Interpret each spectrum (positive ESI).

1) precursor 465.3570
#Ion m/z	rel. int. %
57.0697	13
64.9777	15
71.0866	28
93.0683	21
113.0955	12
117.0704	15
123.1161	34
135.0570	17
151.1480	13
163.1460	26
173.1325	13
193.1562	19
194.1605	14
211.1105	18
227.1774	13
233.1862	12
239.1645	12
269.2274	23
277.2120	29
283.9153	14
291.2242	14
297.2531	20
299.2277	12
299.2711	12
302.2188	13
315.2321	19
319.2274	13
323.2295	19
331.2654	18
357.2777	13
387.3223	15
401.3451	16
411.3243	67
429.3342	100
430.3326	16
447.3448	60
The ion is C28H49O5+. Observed at 40.6 min.
Peaks: 57.0697 C4H9+; 71.0866 C5H11+; 113.0955 C7H13O+; 117.0704 C9H9+; 123.1161 C9H15+; 151.1480 C11H19+; 173.1325 C13H17+; 211.1105 C15H15O+; 227.1774 C17H23+; 239.1645 C14H23O3+; 299.2711 C22H35+; 319.2274 C20H31O3+; 331.2654 C22H35O2+; 387.3223 C26H43O2+ (C2H6O3 lost); 411.3243 C28H43O2+ (3 H2O lost); 429.3342 C28H45O3+ (2 H2O lost); 447.3448 C28H47O4+ (H2O lost)

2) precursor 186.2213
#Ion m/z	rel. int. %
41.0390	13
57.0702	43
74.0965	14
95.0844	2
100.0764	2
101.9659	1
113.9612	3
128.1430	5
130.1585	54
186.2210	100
The ion is C12H28N+. Class: Organonitrogen compounds. Observed at 40.7 min.
Peaks: 41.0390 C3H5+; 57.0702 C4H9+; 74.0965 C4H12N+; 128.1430 C8H18N+ (C4H10 lost); 130.1585 C8H20N+ (C4H8 lost); 186.2210 C12H28N+ (precursor)

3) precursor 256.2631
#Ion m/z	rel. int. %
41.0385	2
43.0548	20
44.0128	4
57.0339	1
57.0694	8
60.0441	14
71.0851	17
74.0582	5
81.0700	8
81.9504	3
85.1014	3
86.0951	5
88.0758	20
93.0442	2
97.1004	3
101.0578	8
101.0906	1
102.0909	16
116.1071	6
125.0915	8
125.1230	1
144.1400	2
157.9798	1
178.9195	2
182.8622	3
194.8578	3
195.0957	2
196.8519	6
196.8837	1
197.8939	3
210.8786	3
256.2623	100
Ion C16H34NO+, likely [M+H]+ of C16H33NO; structure open. Observed at 40.7 min.
Peaks: 41.0385 C3H5+; 43.0548 C3H7+; 44.0128 CH2NO+; 57.0694 C4H9+; 60.0441 C2H6NO+; 71.0851 C5H11+; 81.0700 C6H9+; 85.1014 C6H13+; 86.0951 C5H12N+; 88.0758 C4H10NO+; 97.1004 C7H13+; 102.0909 C5H12NO+; 116.1071 C6H14NO+; 256.2623 C16H34NO+ (precursor)
Candidates for C16H33NO [M+H]+, with the chance of each: Palmitamide, CCCCCCCCCCCCCCCC(N)=O (0.11); not listed (0.89)

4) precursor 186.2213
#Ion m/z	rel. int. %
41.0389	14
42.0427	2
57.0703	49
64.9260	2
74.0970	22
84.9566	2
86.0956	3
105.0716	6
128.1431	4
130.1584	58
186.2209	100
The ion is C12H28N+. Class: Organonitrogen compounds. Observed at 40.7 min.
Peaks: 41.0389 C3H5+; 57.0703 C4H9+; 74.0970 C4H12N+; 86.0956 C5H12N+; 128.1431 C8H18N+ (C4H10 lost); 130.1584 C8H20N+ (C4H8 lost); 186.2209 C12H28N+ (precursor)

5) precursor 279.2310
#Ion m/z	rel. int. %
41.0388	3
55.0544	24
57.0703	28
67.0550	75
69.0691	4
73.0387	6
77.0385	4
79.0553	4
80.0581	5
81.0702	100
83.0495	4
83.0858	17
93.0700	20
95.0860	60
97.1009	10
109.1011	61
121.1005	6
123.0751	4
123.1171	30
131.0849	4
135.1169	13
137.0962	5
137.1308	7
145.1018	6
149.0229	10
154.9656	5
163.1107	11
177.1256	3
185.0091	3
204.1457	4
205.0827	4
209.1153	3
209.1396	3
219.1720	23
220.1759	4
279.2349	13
The ion is C18H31O2+. Class: Fatty Acyls. Observed at 40.8 min.
Peaks: 55.0544 C4H7+; 57.0703 C4H9+; 67.0550 C5H7+; 69.0691 C5H9+; 77.0385 C6H5+; 79.0553 C6H7+; 81.0702 C6H9+; 83.0858 C6H11+; 93.0700 C7H9+; 95.0860 C7H11+; 97.1009 C7H13+; 109.1011 C8H13+; 121.1005 C9H13+; 123.1171 C9H15+; 135.1169 C10H15+; 137.0962 C9H13O+; 145.1018 C11H13+; 163.1107 C11H15O+; 279.2349 C18H31O2+ (precursor)

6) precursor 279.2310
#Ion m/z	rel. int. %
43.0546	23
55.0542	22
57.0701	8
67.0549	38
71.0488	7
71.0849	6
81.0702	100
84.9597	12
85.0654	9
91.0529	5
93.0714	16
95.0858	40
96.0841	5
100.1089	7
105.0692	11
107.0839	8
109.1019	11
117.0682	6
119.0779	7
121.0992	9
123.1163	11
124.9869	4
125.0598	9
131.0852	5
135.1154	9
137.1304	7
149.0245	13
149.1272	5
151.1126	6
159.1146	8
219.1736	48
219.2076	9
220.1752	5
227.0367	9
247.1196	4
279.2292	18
The ion is C18H31O2+. Observed at 40.8 min.
Peaks: 43.0546 C3H7+; 55.0542 C4H7+; 57.0701 C4H9+; 67.0549 C5H7+; 71.0488 C4H7O+; 71.0849 C5H11+; 81.0702 C6H9+; 85.0654 C5H9O+; 91.0529 C7H7+; 95.0858 C7H11+; 105.0692 C8H9+; 109.1019 C8H13+; 123.1163 C9H15+; 125.0598 C7H9O2+; 131.0852 C10H11+; 135.1154 C10H15+; 151.1126 C10H15O+; 219.1736 C15H23O+ (C3H8O lost); 279.2292 C18H31O2+ (precursor)

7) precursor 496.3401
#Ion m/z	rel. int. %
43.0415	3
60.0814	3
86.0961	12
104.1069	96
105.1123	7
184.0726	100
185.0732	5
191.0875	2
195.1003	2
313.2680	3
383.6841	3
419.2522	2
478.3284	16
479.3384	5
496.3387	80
lysophosphatidylcholine; LPC 16:0; C24H50NO7P; [M+H]+. Observed at 40.9 min.
Peaks: 86.0961 C5H12N+; 104.1069 C5H14NO+; 184.0726 C5H15NO4P+; 478.3284 C24H49NO6P+ (H2O lost); 496.3387 C24H51NO7P+ (precursor)

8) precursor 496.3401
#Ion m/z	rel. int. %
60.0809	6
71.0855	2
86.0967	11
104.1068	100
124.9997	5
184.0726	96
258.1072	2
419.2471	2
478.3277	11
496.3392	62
lysophosphatidylcholine; LPC 16:0; C24H50NO7P; [M+H]+. Observed at 40.9 min.
Peaks: 60.0809 C3H10N+; 86.0967 C5H12N+; 104.1068 C5H14NO+; 124.9997 C2H6O4P+; 184.0726 C5H15NO4P+; 478.3277 C24H49NO6P+ (H2O lost); 496.3392 C24H51NO7P+ (precursor)

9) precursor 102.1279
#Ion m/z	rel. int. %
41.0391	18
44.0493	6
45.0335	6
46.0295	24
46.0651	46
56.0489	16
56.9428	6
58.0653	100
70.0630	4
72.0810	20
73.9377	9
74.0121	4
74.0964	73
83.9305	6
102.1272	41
Ion C6H16N+, likely [M+H]+ of C6H15N; structure open. Class: Organonitrogen compounds. Observed at 41.0 min.
Peaks: 41.0391 C3H5+ (C3H11N lost); 44.0493 C2H6N+ (C4H10 lost); 46.0651 C2H8N+ (C4H8 lost); 58.0653 C3H8N+ (C3H8 lost); 72.0810 C4H10N+ (C2H6 lost); 74.0964 C4H12N+ (C2H4 lost); 102.1272 C6H16N+ (precursor)
Candidates for C6H15N [M+H]+, with the chance of each: Triethylamine, CCN(CC)CC (0.46); not listed (0.54)

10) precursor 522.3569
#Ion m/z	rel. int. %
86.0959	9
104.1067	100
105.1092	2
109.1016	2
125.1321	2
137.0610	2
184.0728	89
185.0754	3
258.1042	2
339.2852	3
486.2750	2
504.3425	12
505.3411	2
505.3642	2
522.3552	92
Level 3: LPC 18:1 | C26H52NO7P | [M+H]+. The chain is known only by its carbons and double bonds. Observed at 41.0 min.
Peaks: 86.0959 C5H12N+; 104.1067 C5H14NO+; 184.0728 C5H15NO4P+; 504.3425 C26H51NO6P+ (H2O lost); 522.3552 C26H53NO7P+ (precursor)

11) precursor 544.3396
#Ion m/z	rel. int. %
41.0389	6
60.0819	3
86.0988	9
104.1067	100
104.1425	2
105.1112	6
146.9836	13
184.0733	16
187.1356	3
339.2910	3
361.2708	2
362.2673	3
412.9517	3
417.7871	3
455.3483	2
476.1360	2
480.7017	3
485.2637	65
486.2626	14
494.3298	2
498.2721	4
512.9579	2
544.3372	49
Ion C26H52NNaO7P+, likely [M+Na]+ of C26H52NO7P; structure open. Class: Glycerophospholipids. Observed at 41.1 min.
Peaks: 41.0389 C3H5+; 104.1067 C5H14NO+; 146.9836 C4H4O4P+; 485.2637 C23H43NaO7P+ (C3H9N lost); 486.2626 C22H42NNaO7P+ (C4H10 lost); 544.3372 C26H52NNaO7P+ (precursor)

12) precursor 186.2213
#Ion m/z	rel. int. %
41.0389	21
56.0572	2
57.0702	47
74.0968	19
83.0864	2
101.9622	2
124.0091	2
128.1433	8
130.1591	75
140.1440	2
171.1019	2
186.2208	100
The ion is C12H28N+. Class: Organonitrogen compounds. Observed at 41.3 min.
Peaks: 41.0389 C3H5+; 57.0702 C4H9+; 74.0968 C4H12N+; 128.1433 C8H18N+ (C4H10 lost); 130.1591 C8H20N+ (C4H8 lost); 186.2208 C12H28N+ (precursor)

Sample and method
Organism or sample type: Homo sapiens
MS platform: 6545 Q-TOF LC/MS
Study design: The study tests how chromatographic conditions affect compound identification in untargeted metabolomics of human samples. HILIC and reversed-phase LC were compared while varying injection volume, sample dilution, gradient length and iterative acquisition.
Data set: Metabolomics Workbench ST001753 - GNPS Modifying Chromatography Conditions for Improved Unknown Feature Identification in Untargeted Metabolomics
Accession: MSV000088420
